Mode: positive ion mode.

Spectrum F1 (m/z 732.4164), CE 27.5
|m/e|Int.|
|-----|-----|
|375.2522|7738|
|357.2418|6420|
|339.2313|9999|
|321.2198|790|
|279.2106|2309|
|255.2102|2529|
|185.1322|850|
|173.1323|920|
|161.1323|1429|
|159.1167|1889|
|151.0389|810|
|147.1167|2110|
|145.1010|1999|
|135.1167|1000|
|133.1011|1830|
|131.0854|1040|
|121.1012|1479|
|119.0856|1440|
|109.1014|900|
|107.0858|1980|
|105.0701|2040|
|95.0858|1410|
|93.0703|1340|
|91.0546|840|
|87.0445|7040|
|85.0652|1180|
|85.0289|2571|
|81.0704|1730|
Likely formula C36H58O14 ([M+NH4]+, ion C36H62NO14+). Class: Steroids and steroid derivatives.

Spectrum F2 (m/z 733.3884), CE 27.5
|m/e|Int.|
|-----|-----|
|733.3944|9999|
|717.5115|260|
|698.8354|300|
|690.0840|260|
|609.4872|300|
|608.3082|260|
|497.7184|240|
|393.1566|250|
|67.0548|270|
Unknown.

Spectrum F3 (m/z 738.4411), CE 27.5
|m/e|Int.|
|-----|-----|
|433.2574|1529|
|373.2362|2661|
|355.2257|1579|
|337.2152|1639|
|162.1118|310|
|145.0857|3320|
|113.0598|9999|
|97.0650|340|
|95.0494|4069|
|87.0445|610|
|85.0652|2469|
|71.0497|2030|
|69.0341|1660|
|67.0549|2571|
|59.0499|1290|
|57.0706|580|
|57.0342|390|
Likely formula C39H60O12 ([M+NH4]+, ion C39H64NO12+). Class: Steroids and steroid derivatives.

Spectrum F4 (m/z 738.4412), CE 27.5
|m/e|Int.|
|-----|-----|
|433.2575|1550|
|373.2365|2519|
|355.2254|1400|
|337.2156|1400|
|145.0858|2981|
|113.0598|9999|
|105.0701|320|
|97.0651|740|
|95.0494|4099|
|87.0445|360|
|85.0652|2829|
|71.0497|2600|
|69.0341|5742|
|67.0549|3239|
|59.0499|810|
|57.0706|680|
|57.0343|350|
Likely formula C39H60O12 ([M+NH4]+, ion C39H64NO12+). Class: Steroids and steroid derivatives.

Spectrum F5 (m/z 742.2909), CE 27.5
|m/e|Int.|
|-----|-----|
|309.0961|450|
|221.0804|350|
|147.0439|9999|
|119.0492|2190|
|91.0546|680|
Likely formula C34H44O17 ([M+NH4]+, ion C34H48NO17+).

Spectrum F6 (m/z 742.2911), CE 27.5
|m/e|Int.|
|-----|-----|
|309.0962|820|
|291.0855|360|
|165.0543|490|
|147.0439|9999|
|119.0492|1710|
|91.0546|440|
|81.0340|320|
Likely formula C34H44O17 ([M+NH4]+, ion C34H48NO17+).

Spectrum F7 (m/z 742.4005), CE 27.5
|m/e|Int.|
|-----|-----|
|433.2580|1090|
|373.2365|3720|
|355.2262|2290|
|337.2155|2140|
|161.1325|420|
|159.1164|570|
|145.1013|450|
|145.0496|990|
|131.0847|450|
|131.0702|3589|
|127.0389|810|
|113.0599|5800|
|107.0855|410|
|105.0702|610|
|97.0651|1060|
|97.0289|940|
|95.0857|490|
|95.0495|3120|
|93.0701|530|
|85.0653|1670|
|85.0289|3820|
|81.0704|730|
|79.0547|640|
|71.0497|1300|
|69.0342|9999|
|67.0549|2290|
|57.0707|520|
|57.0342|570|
Likely formula C37H56O14 ([M+NH4]+, ion C37H60NO14+). Class: Steroids and steroid derivatives.
Ranked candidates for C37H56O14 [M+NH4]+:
0.44 CC(=O)OC1CC2(O)C3CCC4CC(OC5CC(O)C(OC6OC(CO)C(O)C(O)C6O)C(C)O5)CCC4(C)C3CCC2(C)C1C1=CC(=O)OC1
0.09 CC(=O)OC1CC(OC2CCC3(C)C(CCC4C3CCC3(C)C(C5=CC(=O)OC5)C(O)CC43O)C2)OC(C)C1OC1OC(CO)C(O)C(O)C1O
0.47 none of these

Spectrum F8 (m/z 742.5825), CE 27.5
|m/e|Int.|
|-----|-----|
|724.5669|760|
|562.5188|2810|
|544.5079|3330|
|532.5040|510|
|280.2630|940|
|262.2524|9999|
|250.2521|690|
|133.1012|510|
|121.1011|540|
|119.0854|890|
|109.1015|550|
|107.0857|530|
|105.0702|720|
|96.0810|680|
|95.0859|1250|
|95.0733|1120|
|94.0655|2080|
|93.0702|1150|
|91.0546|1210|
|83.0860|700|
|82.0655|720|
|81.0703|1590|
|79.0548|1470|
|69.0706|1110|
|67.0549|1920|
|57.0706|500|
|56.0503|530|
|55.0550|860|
Likely formula C42H79NO9 ([M+H]+, ion C42H80NO9+). Class: Sphingolipids.

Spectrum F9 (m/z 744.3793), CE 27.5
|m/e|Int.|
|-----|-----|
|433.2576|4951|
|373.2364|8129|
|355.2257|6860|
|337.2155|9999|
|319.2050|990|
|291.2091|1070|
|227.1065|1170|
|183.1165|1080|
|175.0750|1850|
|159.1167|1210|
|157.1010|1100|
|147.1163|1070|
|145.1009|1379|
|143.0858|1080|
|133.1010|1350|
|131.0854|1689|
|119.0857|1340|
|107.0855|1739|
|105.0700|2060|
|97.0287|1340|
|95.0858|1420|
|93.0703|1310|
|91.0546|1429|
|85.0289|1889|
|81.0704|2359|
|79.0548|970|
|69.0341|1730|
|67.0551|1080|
Likely formula C36H54O15 ([M+NH4]+, ion C36H58NO15+). Class: Steroids and steroid derivatives.

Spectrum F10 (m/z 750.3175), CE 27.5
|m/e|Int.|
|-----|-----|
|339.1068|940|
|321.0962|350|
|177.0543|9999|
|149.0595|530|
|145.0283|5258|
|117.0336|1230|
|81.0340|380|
Tentative composition C33H52NO18+.

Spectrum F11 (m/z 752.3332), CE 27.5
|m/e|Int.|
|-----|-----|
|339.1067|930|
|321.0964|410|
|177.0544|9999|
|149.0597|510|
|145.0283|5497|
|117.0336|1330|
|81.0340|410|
Best formula C33H50O18 as [M+NH4]+; not identified further.

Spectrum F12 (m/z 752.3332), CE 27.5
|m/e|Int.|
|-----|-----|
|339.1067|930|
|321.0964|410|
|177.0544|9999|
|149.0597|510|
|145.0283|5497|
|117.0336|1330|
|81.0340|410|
Formula only (level 4): C33H50O18, [M+NH4]+.

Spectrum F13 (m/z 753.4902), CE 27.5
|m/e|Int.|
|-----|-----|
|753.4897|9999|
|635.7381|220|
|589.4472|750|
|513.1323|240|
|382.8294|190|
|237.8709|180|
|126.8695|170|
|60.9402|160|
Unassigned.

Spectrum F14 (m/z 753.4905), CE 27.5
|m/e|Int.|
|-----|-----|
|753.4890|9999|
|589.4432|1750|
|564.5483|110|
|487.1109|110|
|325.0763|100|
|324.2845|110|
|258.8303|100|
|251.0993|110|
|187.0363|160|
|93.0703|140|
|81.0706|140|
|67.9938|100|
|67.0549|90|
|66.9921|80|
Unassigned.

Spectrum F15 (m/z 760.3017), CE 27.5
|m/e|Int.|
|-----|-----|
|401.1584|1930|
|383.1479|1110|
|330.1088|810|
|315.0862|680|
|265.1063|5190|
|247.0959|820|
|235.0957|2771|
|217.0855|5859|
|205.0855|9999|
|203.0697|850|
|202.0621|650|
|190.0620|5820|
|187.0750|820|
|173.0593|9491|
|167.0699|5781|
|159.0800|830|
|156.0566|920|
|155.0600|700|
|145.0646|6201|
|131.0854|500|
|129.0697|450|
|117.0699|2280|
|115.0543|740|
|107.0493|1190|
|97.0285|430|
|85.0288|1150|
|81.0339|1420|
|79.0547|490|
[M+NH4]+ of Eleutheroside E (C34H46O18); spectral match. COc1cc(C2OCC3C(c4cc(OC)c(OC5OC(CO)C(O)C(O)C5O)c(OC)c4)OCC23)cc(OC)c1OC1OC(CO)C(O)C(O)C1O No standard was run, so an isomer is possible. Class: Lignans, neolignans and related compounds / Lignan glycosides.

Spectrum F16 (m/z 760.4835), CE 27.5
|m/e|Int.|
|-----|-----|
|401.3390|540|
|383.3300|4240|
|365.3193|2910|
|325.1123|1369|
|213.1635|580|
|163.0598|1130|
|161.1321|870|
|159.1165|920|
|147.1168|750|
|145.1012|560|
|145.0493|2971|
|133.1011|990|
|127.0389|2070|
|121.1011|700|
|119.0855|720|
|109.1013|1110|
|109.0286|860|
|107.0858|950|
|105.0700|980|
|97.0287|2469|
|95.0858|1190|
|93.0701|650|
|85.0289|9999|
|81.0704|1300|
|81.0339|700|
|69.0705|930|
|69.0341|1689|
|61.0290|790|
Likely formula C39H66O13 ([M+NH4]+, ion C39H70NO13+). Class: Steroids and steroid derivatives.

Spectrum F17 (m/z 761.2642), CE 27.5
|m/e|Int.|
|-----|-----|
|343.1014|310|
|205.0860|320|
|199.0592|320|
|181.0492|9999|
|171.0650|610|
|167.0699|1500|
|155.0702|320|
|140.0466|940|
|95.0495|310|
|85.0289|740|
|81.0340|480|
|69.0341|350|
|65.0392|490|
Composition C37H45O17+; not identified further.

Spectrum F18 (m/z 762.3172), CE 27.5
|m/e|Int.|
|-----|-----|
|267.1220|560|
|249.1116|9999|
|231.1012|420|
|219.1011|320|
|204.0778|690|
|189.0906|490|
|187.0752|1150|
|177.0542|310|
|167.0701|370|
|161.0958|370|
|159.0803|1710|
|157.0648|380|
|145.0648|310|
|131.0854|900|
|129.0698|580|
Likely formula C34H48O18 ([M+NH4]+, ion C34H52NO18+). Class: Lignan glycosides.

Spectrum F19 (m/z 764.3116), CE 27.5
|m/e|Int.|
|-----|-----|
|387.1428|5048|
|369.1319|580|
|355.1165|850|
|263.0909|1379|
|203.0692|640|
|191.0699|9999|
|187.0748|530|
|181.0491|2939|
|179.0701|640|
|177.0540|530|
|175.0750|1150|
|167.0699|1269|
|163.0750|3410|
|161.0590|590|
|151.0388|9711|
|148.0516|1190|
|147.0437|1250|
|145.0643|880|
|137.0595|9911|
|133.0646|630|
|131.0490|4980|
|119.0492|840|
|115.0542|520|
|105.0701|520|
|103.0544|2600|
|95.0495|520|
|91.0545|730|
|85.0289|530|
Likely formula C37H46O16 ([M+NH4]+, ion C37H50NO16+). Class: Lignan glycosides.

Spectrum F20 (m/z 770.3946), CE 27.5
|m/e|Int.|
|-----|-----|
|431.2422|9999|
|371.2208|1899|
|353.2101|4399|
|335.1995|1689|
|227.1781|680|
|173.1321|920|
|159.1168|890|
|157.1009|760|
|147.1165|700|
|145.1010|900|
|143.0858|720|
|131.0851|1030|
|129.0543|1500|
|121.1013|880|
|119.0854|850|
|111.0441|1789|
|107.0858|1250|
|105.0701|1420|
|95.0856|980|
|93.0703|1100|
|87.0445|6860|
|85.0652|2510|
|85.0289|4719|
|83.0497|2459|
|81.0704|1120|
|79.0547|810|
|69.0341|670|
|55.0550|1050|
Level 3: related to the [M+NH4]+ ion of a known compound, COC1C(O)C(C)OC(OC2C(CO)OC(OC3CC4CCC5C(CCC6(C)C(C7=CC(=O)OC7)CCC56O)C4(C)C(OC(C)=O)C3)C(O)C2O)C1O, with -H2 (-2.0157 Da). So [M+NH4]+ of C38H56O15. The formula is firmer than the structure.

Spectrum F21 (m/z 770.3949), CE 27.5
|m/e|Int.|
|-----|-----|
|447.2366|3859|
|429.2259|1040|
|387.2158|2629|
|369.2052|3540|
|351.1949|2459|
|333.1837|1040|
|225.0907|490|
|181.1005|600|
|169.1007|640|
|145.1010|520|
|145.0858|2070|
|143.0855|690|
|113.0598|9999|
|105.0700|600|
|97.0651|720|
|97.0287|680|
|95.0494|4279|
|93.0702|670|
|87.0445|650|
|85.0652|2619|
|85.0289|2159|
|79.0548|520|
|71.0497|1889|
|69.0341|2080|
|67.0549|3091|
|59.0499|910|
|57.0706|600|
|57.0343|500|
Level 3: related to the [M+NH4]+ ion of Urechitoxin, COC1CC(OC2CCC3(C)C(CCC4C3CCC3(C)C(C5=CC(=O)OC5)C(OC(C)=O)CC43O)C2)OC(C)C1OC1OC(CO)C(O)C(O)C1O, with +O -H2 (+13.9793 Da). So [M+NH4]+ of C38H56O15. Suggests CH2 oxidized to a carbonyl. Treat the relationship as a lead only.

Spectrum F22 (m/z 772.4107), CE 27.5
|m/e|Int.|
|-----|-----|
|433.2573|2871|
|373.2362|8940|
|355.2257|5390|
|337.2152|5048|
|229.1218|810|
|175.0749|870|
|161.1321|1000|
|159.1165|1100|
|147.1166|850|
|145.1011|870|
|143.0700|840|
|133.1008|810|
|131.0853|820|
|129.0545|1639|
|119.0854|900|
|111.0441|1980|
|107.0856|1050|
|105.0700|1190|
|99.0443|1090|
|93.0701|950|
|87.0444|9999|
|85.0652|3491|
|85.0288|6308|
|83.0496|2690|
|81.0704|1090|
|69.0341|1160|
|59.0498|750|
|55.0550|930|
Likely formula C38H58O15 ([M+NH4]+, ion C38H62NO15+). Class: Steroids and steroid derivatives.

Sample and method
Source given for the study: Crataegus pinnatifida
Instrument: Q Exactive
Title: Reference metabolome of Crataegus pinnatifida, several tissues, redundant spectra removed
